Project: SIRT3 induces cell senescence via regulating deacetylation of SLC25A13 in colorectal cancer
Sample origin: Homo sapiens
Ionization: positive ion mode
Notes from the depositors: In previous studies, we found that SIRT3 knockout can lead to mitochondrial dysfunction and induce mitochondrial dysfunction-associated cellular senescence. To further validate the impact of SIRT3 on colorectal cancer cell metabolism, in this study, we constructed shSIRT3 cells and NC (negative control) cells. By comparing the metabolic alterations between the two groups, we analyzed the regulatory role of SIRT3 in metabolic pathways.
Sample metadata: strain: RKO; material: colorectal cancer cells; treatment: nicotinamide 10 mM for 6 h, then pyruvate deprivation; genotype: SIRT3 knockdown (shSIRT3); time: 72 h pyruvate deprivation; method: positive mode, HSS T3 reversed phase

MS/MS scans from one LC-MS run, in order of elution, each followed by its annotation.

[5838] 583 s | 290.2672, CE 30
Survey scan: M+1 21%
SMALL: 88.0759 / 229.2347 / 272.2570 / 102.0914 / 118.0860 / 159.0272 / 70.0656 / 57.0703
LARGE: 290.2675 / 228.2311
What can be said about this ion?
C16H36NO3+; most likely C16H35NO3 as [M+H]+. No structure assigned.
Peak formulas, by exact mass: 290.2675 C16H36NO3+ (precursor); 272.2570 C16H34NO2+; 228.2311 C14H30NO+; 118.0860 C5H12NO2+; 102.0914 C5H12NO+; 88.0759 C4H10NO+; 70.0656 C4H8N+
Ranked candidates for C16H35NO3 [M+H]+: N,N-bis(2-hydroxyethyl)dodecan-1-amine oxide, CCCCCCCCCCCC[N+]([O-])(CCO)CCO, p=23%; 2-[decyl-[2-(2-hydroxyethoxy)ethyl]amino]ethanol, CCCCCCCCCCN(CCO)CCOCCO, p=21%; 1-[bis(2-hydroxyethyl)amino]dodecan-2-ol, CCCCCCCCCCC(O)CN(CCO)CCO, p=5%; none of these, p=51%

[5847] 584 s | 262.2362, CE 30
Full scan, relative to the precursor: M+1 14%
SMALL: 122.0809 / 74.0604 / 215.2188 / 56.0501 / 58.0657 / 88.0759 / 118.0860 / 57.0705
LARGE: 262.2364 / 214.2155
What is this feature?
Ion formula C14H32NO3+; adduct and structure open.
Peak formulas, by exact mass: 262.2364 C14H32NO3+ (precursor); 214.2155 C13H28NO+; 122.0809 C4H12NO3+; 118.0860 C5H12NO2+; 88.0759 C4H10NO+; 74.0604 C3H8NO+; 58.0657 C3H8N+; 57.0705 C4H9+; 56.0501 C3H6N+

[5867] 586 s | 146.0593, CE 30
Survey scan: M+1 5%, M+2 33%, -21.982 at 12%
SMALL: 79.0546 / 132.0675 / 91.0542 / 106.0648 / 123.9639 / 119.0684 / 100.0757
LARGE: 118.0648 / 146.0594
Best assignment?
Ion formula C9H8NO+; adduct and structure open.
Peak formulas, by exact mass: 146.0594 C9H8NO+ (precursor); 118.0648 C8H8N+; 91.0542 C7H7+; 79.0546 C6H7+

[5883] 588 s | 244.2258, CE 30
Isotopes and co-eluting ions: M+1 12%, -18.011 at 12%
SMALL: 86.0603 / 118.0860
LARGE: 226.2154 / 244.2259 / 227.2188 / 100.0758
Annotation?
C14H30NO2+; most likely C14H29NO2 as [M+H]+. No structure assigned.
Peak formulas, by exact mass: 244.2259 C14H30NO2+ (precursor); 226.2154 C14H28NO+; 100.0758 C5H10NO+; 86.0603 C4H8NO+

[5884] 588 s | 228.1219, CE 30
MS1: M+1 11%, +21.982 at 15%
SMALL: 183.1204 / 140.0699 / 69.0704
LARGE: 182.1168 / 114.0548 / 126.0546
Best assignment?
C11H18NO4+; most likely C11H17NO4 as [M+H]+. No structure assigned. Class: Carboxylic acids and derivatives.
Peak formulas, by exact mass: 182.1168 C10H16NO2+; 126.0546 C6H8NO2+; 114.0548 C5H8NO2+
Ranked candidates for C11H17NO4 [M+H]+: 2-(2,6-dioxopiperidin-1-yl)-4-methylpentanoic acid, CC(C)CC(C(=O)O)N1C(=O)CCCC1=O, p=15%; 2-(2,6-dioxopiperidin-1-yl)-3-methylpentanoic acid, CCC(C)C(C(=O)O)N1C(=O)CCCC1=O, p=14%; 2-(2,6-dioxopiperidin-1-yl)hexanoic acid, CCCCC(C(=O)O)N1C(=O)CCCC1=O, p=8%; none of these, p=63%

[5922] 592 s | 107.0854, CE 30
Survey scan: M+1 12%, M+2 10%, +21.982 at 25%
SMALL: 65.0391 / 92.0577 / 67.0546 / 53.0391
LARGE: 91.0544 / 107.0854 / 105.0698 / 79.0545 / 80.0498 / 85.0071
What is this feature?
Ion formula C8H11+; adduct and structure open.
Peak formulas, by exact mass: 107.0854 C8H11+ (precursor); 91.0544 C7H7+; 79.0545 C6H7+; 67.0546 C5H7+; 65.0391 C5H5+
Ranked candidates for C8H12O [M+H-H2O]+: 2,5-dimethylcyclohexa-2,4-dien-1-ol, CC1=CC=C(C)C(O)C1, p=7%; 1,5-dimethylcyclohexa-2,4-dien-1-ol, CC1=CC=CC(C)(O)C1, p=6%; 1,4-dimethylcyclohexa-2,4-dien-1-ol, CC1=CCC(C)(O)C=C1, p=5%; none of these, p=82%

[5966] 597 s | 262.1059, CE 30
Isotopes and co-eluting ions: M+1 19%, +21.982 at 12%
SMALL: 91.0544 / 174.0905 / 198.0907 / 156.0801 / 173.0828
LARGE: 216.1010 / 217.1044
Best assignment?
C14H16NO4+; most likely C14H15NO4 as [M+H]+. No structure assigned.
Peak formulas, by exact mass: 216.1010 C13H14NO2+; 91.0544 C7H7+

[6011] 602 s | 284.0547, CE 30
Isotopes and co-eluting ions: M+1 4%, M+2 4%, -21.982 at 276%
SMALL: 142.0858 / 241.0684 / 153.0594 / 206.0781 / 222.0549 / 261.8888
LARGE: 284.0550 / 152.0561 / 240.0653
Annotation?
Ion formula C10H15NNaO5S+; adduct and structure open. Class: Carboxylic acids and derivatives. This ion alone may not settle the call.
Peak formulas, by exact mass: 284.0550 C10H15NNaO5S+ (precursor); 240.0653 C9H15NNaO3S+; 152.0561 C4H10NO5+; 142.0858 C7H12NO2+

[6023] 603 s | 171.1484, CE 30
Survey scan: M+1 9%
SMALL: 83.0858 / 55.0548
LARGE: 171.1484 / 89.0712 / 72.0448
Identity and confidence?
C9H19N2O+; most likely C9H18N2O as [M+H]+. No structure assigned.
Peak formulas, by exact mass: 171.1484 C9H19N2O+ (precursor); 89.0712 C3H9N2O+; 83.0858 C6H11+; 72.0448 C3H6NO+
Ranked candidates for C9H18N2O [M+H]+: 3-Cyclohexyl-1,1-dimethylurea, CN(C)C(=O)NC1CCCCC1, p=28%; none of these, p=72%

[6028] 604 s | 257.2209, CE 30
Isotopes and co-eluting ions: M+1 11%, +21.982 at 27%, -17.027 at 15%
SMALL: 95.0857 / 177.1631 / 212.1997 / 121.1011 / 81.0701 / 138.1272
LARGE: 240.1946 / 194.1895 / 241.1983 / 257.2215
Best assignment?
C14H29N2O2+; most likely C14H28N2O2 as [M+H]+. No structure assigned.
Peak formulas, by exact mass: 257.2215 C14H29N2O2+ (precursor); 240.1946 C14H26NO2+; 212.1997 C13H26NO+; 194.1895 C13H24N+; 177.1631 C13H21+; 121.1011 C9H13+; 95.0857 C7H11+; 81.0701 C6H9+
Ranked candidates: tetradecanediamide, NC(=O)CCCCCCCCCCCCC(N)=O as [M+H]+, p=44%; 13-cyanotridecanoic acid, N#CCCCCCCCCCCCCC(=O)O as [M+NH4]+, p=7%; none of these, p=49%

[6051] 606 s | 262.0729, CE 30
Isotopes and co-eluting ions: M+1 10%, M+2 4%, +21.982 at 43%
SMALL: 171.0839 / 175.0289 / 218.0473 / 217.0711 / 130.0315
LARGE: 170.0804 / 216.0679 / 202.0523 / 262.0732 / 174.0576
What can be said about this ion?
Ion formula C10H16NO5S+; adduct and structure open. Class: Carboxylic acids and derivatives.
Peak formulas, by exact mass: 262.0732 C10H16NO5S+ (precursor); 218.0473 C8H12NO4S+; 216.0679 C9H14NO3S+; 202.0523 C8H12NO3S+; 174.0576 C7H12NO2S+; 170.0804 C8H12NO3+
Ranked candidates for C10H17NO6S [M+H-H2O]+: O=C(O)CCCC(NC(CCS)C(=O)O)C(=O)O, p=6%; CSCCC(NC(CCC(=O)O)C(=O)O)C(=O)O, p=4%; none of these, p=90%

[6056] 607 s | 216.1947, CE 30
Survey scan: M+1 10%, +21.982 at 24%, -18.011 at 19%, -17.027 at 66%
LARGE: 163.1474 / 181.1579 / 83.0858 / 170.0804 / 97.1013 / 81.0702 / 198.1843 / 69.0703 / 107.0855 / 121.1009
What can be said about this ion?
Ion formula C12H26NO2+; adduct and structure open.
Peak formulas, by exact mass: 198.1843 C12H24NO+; 181.1579 C12H21O+; 163.1474 C12H19+; 121.1009 C9H13+; 107.0855 C8H11+; 97.1013 C7H13+; 83.0858 C6H11+; 81.0702 C6H9+; 69.0703 C5H9+

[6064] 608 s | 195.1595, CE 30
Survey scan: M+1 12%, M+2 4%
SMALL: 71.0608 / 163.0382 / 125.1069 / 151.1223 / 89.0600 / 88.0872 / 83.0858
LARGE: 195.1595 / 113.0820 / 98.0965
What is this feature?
Ion formula C10H19N4+; adduct and structure open. Class: Organonitrogen compounds.
Peak formulas, by exact mass: 195.1595 C10H19N4+ (precursor); 151.1223 C9H15N2+; 125.1069 C7H13N2+; 113.0820 C4H9N4+; 98.0965 C6H12N+; 88.0872 C3H10N3+; 83.0858 C6H11+; 71.0608 C3H7N2+
Ranked candidates for C10H18N4 [M+H]+: 3-cyano-2-cyclohexyl-1,1-dimethylguanidine, CN(C)C(=NC1CCCCC1)NC#N, p=45%; none of these, p=55%

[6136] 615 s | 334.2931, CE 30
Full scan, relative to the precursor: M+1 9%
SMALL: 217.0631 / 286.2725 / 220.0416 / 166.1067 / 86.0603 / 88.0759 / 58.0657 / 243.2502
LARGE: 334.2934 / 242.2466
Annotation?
C18H40NO4+; most likely C18H39NO4 as [M+H]+. No structure assigned.
Peak formulas, by exact mass: 334.2934 C18H40NO4+ (precursor); 242.2466 C15H32NO+; 166.1067 C6H16NO4+; 88.0759 C4H10NO+; 86.0603 C4H8NO+; 58.0657 C3H8N+
Ranked candidates for C18H39NO4 [M+H]+: CCCCCCCCCCCC[N+]([O-])(CCO)CCOCCO (in silico), p=12%; 3-[2,3-dihydroxypropyl(dodecyl)amino]propane-1,2-diol, CCCCCCCCCCCCN(CC(O)CO)CC(O)CO, p=11%; none of these, p=77%

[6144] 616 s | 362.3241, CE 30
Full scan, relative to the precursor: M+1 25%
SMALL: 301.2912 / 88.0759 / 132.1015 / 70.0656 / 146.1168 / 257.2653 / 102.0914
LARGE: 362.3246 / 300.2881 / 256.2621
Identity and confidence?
Ion formula C20H44NO4+; adduct and structure open. Class: Organonitrogen compounds.
Peak formulas, by exact mass: 362.3246 C20H44NO4+ (precursor); 300.2881 C18H38NO2+; 256.2621 C16H34NO+; 146.1168 C7H16NO2+; 132.1015 C6H14NO2+; 102.0914 C5H12NO+; 88.0759 C4H10NO+; 70.0656 C4H8N+

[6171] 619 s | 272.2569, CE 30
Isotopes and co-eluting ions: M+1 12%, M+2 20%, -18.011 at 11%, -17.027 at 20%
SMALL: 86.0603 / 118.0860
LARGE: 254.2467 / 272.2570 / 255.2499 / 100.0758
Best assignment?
Ion formula C16H34NO2+; adduct and structure open. May be an in-source fragment.
Peak formulas, by exact mass: 272.2570 C16H34NO2+ (precursor); 254.2467 C16H32NO+; 100.0758 C5H10NO+; 86.0603 C4H8NO+

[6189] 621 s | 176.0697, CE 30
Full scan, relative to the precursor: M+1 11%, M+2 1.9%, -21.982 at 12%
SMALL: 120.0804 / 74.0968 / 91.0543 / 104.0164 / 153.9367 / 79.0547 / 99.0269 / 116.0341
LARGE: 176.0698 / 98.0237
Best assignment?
Ion formula C10H10NO2+; adduct and structure open. May be an in-source fragment.
Peak formulas, by exact mass: 176.0698 C10H10NO2+ (precursor); 120.0804 C8H10N+; 98.0237 C4H4NO2+; 91.0543 C7H7+

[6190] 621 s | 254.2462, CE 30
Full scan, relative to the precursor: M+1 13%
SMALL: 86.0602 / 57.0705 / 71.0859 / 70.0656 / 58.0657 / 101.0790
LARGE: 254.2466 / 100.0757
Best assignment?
Ion formula C16H32NO+; adduct and structure open.
Peak formulas, by exact mass: 254.2466 C16H32NO+ (precursor); 100.0757 C5H10NO+; 86.0602 C4H8NO+; 71.0859 C5H11+; 70.0656 C4H8N+; 58.0657 C3H8N+; 57.0705 C4H9+

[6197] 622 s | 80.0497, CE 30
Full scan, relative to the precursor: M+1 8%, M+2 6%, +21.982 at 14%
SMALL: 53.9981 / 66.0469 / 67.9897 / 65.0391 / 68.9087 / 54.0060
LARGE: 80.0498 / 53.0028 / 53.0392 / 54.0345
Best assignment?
No confident match or formula.

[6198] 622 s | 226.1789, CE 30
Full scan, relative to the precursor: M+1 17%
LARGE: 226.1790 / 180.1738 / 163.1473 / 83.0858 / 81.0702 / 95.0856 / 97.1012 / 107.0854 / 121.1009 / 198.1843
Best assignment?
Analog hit: FA 13:1;O2 | [M+H-H2O]+ | delta -0.9840 | +HN -O. That gives C13H24NO2+. Suggests O replaced by NH (such as acid to amide). The formula is firmer than the structure.
Peak formulas, by exact mass: 226.1790 C13H24NO2+ (precursor); 180.1738 C12H22N+; 163.1473 C12H19+; 121.1009 C9H13+; 107.0854 C8H11+; 97.1012 C7H13+; 95.0856 C7H11+; 83.0858 C6H11+; 81.0702 C6H9+
